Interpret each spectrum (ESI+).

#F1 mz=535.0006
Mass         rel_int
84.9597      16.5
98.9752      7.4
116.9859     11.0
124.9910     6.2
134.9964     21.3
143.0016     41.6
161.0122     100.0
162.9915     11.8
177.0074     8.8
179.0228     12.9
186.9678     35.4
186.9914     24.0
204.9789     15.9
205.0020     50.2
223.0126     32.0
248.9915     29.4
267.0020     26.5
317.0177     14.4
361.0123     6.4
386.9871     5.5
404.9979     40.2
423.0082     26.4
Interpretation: Unknown. Retention time: 5.4 min.

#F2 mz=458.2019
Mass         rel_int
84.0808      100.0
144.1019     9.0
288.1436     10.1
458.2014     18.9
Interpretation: Precursor ion composition C21H32NO10+; no structure assigned. Retention time: 7.2 min.
Assigned peaks: 288.1436 = C13H22NO6+ | 458.2014 = C21H32NO10+ (precursor)

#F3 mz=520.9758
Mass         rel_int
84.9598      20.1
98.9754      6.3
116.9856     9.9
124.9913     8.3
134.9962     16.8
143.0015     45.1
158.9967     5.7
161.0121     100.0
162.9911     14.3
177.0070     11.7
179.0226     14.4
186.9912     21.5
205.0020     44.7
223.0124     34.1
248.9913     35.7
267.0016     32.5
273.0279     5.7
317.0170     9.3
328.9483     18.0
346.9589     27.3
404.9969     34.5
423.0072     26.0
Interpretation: Unassigned. Retention time: 5.8 min.

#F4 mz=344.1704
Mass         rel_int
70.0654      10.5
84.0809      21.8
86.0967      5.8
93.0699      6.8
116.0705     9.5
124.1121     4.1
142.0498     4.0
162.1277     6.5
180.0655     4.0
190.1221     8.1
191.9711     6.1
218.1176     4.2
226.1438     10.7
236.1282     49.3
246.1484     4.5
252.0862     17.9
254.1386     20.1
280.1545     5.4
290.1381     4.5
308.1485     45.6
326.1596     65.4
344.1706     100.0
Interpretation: Composition C16H26NO7+; not identified further. Estimated probability 0.93. Retention time: 7.3 min.
Assigned peaks: 70.0654 = C4H8N+ | 84.0809 = C5H10N+ | 86.0967 = C5H12N+ | 93.0699 = C7H9+ | 116.0705 = C5H10NO2+ | 124.1121 = C8H14N+ | 142.0498 = C6H8NO3+ | 162.1277 = C11H16N+ | 180.0655 = C9H10NO3+ | 190.1221 = C12H16NO+ | 218.1176 = C13H16NO2+ | 226.1438 = C12H20NO3+ | 236.1282 = C13H18NO3+ | 246.1484 = C15H20NO2+ (CH6O5 lost) | 254.1386 = C13H20NO4+ (C3H6O3 lost) | 280.1545 = C15H22NO4+ (CH2O2 + H2O lost) | 290.1381 = C16H20NO4+ (3 H2O lost) | 308.1485 = C16H22NO5+ (2 H2O lost) | 326.1596 = C16H24NO6+ (H2O lost) | 344.1706 = C16H26NO7+ (precursor)

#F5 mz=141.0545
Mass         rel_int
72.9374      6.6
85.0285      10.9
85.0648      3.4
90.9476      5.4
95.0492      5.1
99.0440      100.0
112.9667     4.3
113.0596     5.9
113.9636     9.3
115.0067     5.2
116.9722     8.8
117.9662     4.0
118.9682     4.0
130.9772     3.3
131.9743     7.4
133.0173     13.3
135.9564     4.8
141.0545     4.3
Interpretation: Composition C7H9O3+; not identified further. Estimated probability 1.00. Retention time: 5.6 min.
Assigned peaks: 85.0285 = C4H5O2+ (C3H4O lost) | 95.0492 = C6H7O+ (CH2O2 lost) | 99.0440 = C5H7O2+ (C2H2O lost) | 113.0596 = C6H9O2+ (CO lost) | 141.0545 = C7H9O3+ (precursor)

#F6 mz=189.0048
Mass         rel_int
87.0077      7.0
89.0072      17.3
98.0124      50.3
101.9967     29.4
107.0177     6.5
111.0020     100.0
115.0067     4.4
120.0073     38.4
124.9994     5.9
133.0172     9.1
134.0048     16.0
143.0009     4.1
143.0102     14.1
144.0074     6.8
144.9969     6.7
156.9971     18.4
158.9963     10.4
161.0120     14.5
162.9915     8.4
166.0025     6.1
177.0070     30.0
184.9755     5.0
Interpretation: No annotation. Retention time: 5.6 min.

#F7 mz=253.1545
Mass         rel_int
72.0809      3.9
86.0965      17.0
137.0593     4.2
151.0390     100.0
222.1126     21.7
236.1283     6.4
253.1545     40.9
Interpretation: C13H21N2O3+; most likely C13H20N2O3 as [M+H]+. No structure assigned. Likely class: Benzene and substituted derivatives. Estimated probability 0.98. Retention time: 6.4 min.
Assigned peaks: 86.0965 = C5H12N+ | 137.0593 = C8H9O2+ | 151.0390 = C8H7O3+ | 222.1126 = C12H16NO3+ (CH5N lost) | 236.1283 = C13H18NO3+ (NH3 lost) | 253.1545 = C13H21N2O3+ (precursor)

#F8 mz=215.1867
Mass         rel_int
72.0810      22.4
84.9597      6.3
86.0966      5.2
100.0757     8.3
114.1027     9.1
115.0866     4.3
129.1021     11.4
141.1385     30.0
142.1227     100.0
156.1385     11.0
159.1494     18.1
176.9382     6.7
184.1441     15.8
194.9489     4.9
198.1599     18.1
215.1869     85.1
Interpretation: Level 3: related to the [M+H]+ ion of a known compound, CCCC(=O)NCCCCN=C(N)N, with +CH2 (+14.0157 Da). That gives C10H22N4O ([M+H]+). The formula is firmer than the structure. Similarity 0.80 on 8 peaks. Retention time: 6.4 min.
Assigned peaks: 72.0810 = C4H10N+ | 86.0966 = C5H12N+ | 100.0757 = C5H10NO+ | 114.1027 = C5H12N3+ | 115.0866 = C5H11N2O+ | 129.1021 = C6H13N2O+ (C4H10N2 lost) | 141.1385 = C8H17N2+ (C2H6N2O lost) | 142.1227 = C8H16NO+ (C2H7N3 lost) | 156.1385 = C9H18NO+ (CH5N3 lost) | 159.1494 = C8H19N2O+ (C2H4N2 lost) | 184.1441 = C9H18N3O+ (CH5N lost) | 198.1599 = C10H20N3O+ (NH3 lost) | 215.1869 = C10H23N4O+ (precursor)

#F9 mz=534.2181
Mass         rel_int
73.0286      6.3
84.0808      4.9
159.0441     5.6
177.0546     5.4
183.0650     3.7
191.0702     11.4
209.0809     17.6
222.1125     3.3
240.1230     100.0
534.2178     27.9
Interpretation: Precursor ion composition C23H36NO13+; no structure assigned. Retention time: 7.4 min.
Assigned peaks: 73.0286 = C3H5O2+ | 159.0441 = C10H7O2+ | 177.0546 = C10H9O3+ | 191.0702 = C11H11O3+ | 209.0809 = C11H13O4+ | 240.1230 = C12H18NO4+ | 534.2178 = C23H36NO13+ (precursor)

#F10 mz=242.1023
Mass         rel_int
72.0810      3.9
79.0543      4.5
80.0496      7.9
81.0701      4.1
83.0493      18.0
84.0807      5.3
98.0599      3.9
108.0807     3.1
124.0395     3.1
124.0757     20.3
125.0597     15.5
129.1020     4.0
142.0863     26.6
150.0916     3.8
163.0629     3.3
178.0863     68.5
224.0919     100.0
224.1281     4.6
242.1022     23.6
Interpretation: C11H16NO5+; most likely C11H15NO5 as [M+H]+. No structure assigned. Estimated probability 0.98. Retention time: 7.3 min.
Possible structures for C11H15NO5 [M+H]+ (probability): CC(C)C(NC=C1C(=O)CCOC1=O)C(=O)O 0.16 | CC(C)C(NC(=O)c1ccc(CO)o1)C(=O)O (in silico) 0.04 | not listed 0.80
Assigned peaks: 79.0543 = C6H7+ | 80.0496 = C5H6N+ | 81.0701 = C6H9+ | 83.0493 = C5H7O+ | 84.0807 = C5H10N+ | 124.0757 = C7H10NO+ | 125.0597 = C7H9O2+ | 142.0863 = C7H12NO2+ | 178.0863 = C10H12NO2+ (CH2O2 + H2O lost) | 224.0919 = C11H14NO4+ (H2O lost) | 242.1022 = C11H16NO5+ (precursor)

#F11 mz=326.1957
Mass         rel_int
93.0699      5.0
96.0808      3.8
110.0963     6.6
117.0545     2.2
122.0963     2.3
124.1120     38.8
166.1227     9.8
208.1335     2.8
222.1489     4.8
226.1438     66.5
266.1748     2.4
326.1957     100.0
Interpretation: Composition C17H28NO5+; not identified further. Estimated probability 1.00. Retention time: 7.2 min.
Assigned peaks: 93.0699 = C7H9+ | 96.0808 = C6H10N+ | 110.0963 = C7H12N+ | 124.1120 = C8H14N+ | 166.1227 = C10H16NO+ | 208.1335 = C12H18NO2+ | 222.1489 = C13H20NO2+ | 226.1438 = C12H20NO3+ | 326.1957 = C17H28NO5+ (precursor)

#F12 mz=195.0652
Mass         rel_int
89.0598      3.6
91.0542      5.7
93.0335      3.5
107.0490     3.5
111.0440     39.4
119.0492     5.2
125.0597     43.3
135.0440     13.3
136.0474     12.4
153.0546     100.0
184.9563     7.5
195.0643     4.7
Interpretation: Composition C10H11O4+; not identified further. Estimated probability 1.00. Retention time: 7.3 min.
Assigned peaks: 91.0542 = C7H7+ | 111.0440 = C6H7O2+ (C4H4O2 lost) | 119.0492 = C8H7O+ (C2H4O3 lost) | 125.0597 = C7H9O2+ (C3H2O2 lost) | 135.0440 = C8H7O2+ (C2H4O2 lost) | 153.0546 = C8H9O3+ (C2H2O lost) | 195.0643 = C10H11O4+ (precursor)

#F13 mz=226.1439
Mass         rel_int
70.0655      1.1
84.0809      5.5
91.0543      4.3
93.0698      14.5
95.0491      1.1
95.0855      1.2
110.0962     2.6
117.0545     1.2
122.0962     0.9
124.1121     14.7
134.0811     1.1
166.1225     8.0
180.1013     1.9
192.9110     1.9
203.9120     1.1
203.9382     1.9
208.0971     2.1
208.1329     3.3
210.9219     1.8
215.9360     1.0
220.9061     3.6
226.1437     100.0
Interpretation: Composition C12H20NO3+; not identified further. Estimated probability 0.99. Retention time: 7.3 min.
Assigned peaks: 70.0655 = C4H8N+ | 84.0809 = C5H10N+ | 91.0543 = C7H7+ | 93.0698 = C7H9+ | 95.0491 = C6H7O+ | 95.0855 = C7H11+ | 110.0962 = C7H12N+ | 117.0545 = C5H9O3+ | 122.0962 = C8H12N+ | 124.1121 = C8H14N+ | 134.0811 = C5H12NO3+ (C7H8 lost) | 166.1225 = C10H16NO+ (C2H4O2 lost) | 180.1013 = C10H14NO2+ (C2H6O lost) | 208.1329 = C12H18NO2+ (H2O lost) | 226.1437 = C12H20NO3+ (precursor)

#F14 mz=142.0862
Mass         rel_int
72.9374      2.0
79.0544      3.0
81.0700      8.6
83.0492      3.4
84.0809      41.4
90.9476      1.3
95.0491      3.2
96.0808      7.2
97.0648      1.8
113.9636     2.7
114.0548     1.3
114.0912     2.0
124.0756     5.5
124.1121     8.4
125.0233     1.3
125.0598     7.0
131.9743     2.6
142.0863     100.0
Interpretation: Tentative composition C7H12NO2+. Estimated probability 0.85. Retention time: 6.2 min.
Assigned peaks: 79.0544 = C6H7+ (CH5NO2 lost) | 81.0700 = C6H9+ (CH3NO2 lost) | 83.0492 = C5H7O+ (C2H5NO lost) | 84.0809 = C5H10N+ (C2H2O2 lost) | 95.0491 = C6H7O+ (CH5NO lost) | 96.0808 = C6H10N+ (CH2O2 lost) | 97.0648 = C6H9O+ (CH3NO lost) | 114.0912 = C6H12NO+ (CO lost) | 124.0756 = C7H10NO+ (H2O lost) | 125.0598 = C7H9O2+ (NH3 lost) | 142.0863 = C7H12NO2+ (precursor)

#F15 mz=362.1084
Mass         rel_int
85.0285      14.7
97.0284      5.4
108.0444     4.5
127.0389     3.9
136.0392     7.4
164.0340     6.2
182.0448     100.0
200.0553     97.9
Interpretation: C14H20NO10+; most likely C14H19NO10 as [M+H]+. No structure assigned. Estimated probability 0.91. Retention time: 5.7 min.
Assigned peaks: 85.0285 = C4H5O2+ | 97.0284 = C5H5O2+ | 108.0444 = C6H6NO+ | 136.0392 = C7H6NO2+ | 164.0340 = C8H6NO3+ | 182.0448 = C8H8NO4+ | 200.0553 = C8H10NO5+

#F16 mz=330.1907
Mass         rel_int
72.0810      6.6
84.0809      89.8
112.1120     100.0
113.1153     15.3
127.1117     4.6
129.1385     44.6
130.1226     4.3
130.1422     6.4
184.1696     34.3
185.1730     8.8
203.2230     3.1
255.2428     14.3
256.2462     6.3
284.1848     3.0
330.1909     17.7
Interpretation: Composition C16H28NO6+; not identified further. Estimated probability 0.92. Retention time: 7.4 min.
Assigned peaks: 72.0810 = C4H10N+ | 84.0809 = C5H10N+ | 112.1120 = C7H14N+ | 127.1117 = C8H15O+ | 130.1226 = C7H16NO+ | 184.1696 = C11H22NO+ | 330.1909 = C16H28NO6+ (precursor)

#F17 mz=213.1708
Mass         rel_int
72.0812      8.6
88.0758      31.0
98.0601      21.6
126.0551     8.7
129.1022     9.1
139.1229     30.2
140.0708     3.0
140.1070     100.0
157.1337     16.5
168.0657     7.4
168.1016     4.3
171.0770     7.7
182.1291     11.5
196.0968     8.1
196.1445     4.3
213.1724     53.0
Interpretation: C10H21N4O+; most likely C10H20N4O as [M+H]+. No structure assigned. Estimated probability 0.92. Retention time: 6.0 min.
Assigned peaks: 72.0812 = C4H10N+ | 88.0758 = C4H10NO+ | 98.0601 = C5H8NO+ | 129.1022 = C6H13N2O+ (C4H8N2 lost) | 139.1229 = C8H15N2+ (C2H6N2O lost) | 140.1070 = C8H14NO+ (C2H7N3 lost) | 157.1337 = C8H17N2O+ (C2H4N2 lost) | 182.1291 = C9H16N3O+ (CH5N lost) | 196.1445 = C10H18N3O+ (NH3 lost) | 213.1724 = C10H21N4O+ (precursor)

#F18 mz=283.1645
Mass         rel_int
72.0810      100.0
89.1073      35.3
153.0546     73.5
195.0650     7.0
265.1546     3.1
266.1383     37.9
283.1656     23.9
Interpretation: C14H23N2O4+; most likely C14H22N2O4 as [M+H]+. No structure assigned. Likely class: Phenols. Estimated probability 1.00. Retention time: 6.7 min.
Assigned peaks: 72.0810 = C4H10N+ | 89.1073 = C4H13N2+ | 153.0546 = C8H9O3+ | 195.0650 = C10H11O4+ (C4H12N2 lost) | 266.1383 = C14H20NO4+ (NH3 lost) | 283.1656 = C14H23N2O4+ (precursor)

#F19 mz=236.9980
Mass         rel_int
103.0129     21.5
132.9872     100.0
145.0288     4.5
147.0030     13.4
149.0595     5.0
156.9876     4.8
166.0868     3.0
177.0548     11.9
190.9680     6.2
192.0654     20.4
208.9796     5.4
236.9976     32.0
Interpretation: No confident match or formula. Retention time: 5.8 min.

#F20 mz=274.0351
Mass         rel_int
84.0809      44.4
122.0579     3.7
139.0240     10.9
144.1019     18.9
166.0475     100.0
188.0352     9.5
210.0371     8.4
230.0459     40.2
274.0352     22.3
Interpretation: C8H13NNaO6S+; most likely C8H13NO6S as [M+Na]+. No structure assigned. Likely class: Carboxylic acids and derivatives. Estimated probability 0.95. Retention time: 5.8 min.
Possible structures for C8H13NO6S [M+Na]+ (probability): CS(=O)CCC(NC(=O)CC(=O)O)C(=O)O (in silico) 0.17 | not listed 0.83
Assigned peaks: 84.0809 = C5H10N+ | 139.0240 = C3H7O6+ | 166.0475 = C6H9NNaO3+ | 188.0352 = C5H11NNaO3S+ (C3H2O3 lost) | 210.0371 = C7H9NNaO5+ (CH4OS lost) | 230.0459 = C7H13NNaO4S+ (CO2 lost) | 274.0352 = C8H13NNaO6S+ (precursor)

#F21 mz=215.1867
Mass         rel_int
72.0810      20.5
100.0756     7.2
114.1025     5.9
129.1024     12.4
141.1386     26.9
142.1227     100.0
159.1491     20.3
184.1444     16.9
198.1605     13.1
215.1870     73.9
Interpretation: C10H23N4O+; most likely C10H22N4O as [M+H]+. No structure assigned. Likely class: Carboxylic acids and derivatives. Estimated probability 0.94. Retention time: 5.9 min.
Assigned peaks: 72.0810 = C4H10N+ | 100.0756 = C5H10NO+ | 114.1025 = C5H12N3+ | 129.1024 = C6H13N2O+ (C4H10N2 lost) | 141.1386 = C8H17N2+ (C2H6N2O lost) | 142.1227 = C8H16NO+ (C2H7N3 lost) | 159.1491 = C8H19N2O+ (C2H4N2 lost) | 184.1444 = C9H18N3O+ (CH5N lost) | 198.1605 = C10H20N3O+ (NH3 lost) | 215.1870 = C10H23N4O+ (precursor)

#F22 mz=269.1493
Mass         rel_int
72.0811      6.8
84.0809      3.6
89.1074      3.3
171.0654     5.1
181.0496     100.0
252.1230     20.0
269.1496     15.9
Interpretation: C13H21N2O4+; most likely C13H20N2O4 as [M+H]+. No structure assigned. Likely class: Benzene and substituted derivatives. Estimated probability 0.96. Retention time: 7.4 min.
Possible structures for C13H20N2O4 [M+H]+ (probability): COc1cc(C(=O)NCCCCN)cc(OC)c1O (in silico) 0.21 | not listed 0.79
Assigned peaks: 72.0811 = C4H10N+ | 171.0654 = C8H11O4+ (C5H10N2 lost) | 181.0496 = C9H9O4+ (C4H12N2 lost) | 252.1230 = C13H18NO4+ (NH3 lost) | 269.1496 = C13H21N2O4+ (precursor)

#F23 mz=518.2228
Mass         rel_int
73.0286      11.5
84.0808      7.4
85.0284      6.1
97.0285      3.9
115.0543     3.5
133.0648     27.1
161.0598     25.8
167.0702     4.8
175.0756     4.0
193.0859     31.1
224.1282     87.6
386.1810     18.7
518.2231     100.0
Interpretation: Composition C23H36NO12+; not identified further. Estimated probability 0.93. Retention time: 7.2 min.
Assigned peaks: 73.0286 = C3H5O2+ | 84.0808 = C5H10N+ | 85.0284 = C4H5O2+ | 97.0285 = C5H5O2+ | 133.0648 = C9H9O+ | 161.0598 = C10H9O2+ | 167.0702 = C9H11O3+ | 175.0756 = C11H11O2+ | 193.0859 = C11H13O3+ | 224.1282 = C12H18NO3+ | 386.1810 = C18H28NO8+ | 518.2231 = C23H36NO12+ (precursor)

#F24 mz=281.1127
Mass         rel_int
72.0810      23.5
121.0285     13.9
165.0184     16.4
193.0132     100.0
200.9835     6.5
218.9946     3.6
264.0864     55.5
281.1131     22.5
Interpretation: Composition C13H17N2O5+; not identified further. Estimated probability 1.00. Retention time: 7.3 min.
Assigned peaks: 72.0810 = C4H10N+ | 121.0285 = C7H5O2+ | 165.0184 = C8H5O4+ | 193.0132 = C9H5O5+ (C4H12N2 lost) | 264.0864 = C13H14NO5+ (NH3 lost) | 281.1131 = C13H17N2O5+ (precursor)

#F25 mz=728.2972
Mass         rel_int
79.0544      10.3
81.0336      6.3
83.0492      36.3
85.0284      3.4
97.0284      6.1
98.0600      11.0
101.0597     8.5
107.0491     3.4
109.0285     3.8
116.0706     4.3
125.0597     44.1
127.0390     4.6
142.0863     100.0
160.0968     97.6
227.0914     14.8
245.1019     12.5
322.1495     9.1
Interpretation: Level 4: C30H50NO19+. Retention time: 7.5 min.
Assigned peaks: 79.0544 = C6H7+ | 81.0336 = C5H5O+ | 83.0492 = C5H7O+ | 97.0284 = C5H5O2+ | 101.0597 = C5H9O2+ | 125.0597 = C7H9O2+ | 127.0390 = C6H7O3+ | 160.0968 = C7H14NO3+ | 227.0914 = C11H15O5+ | 245.1019 = C11H17O6+ | 322.1495 = C13H24NO8+

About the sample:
Species: Solanum lycopersicum
Mass spectrometer: Q Exactive
Sample: material: Roots; method: Scherzo column, positive ESI, Q Exactive; extract: methanol-water (1:1)
Dataset: Tomato Endophyte Positive Mode
Tags: Tomato, Endophyte
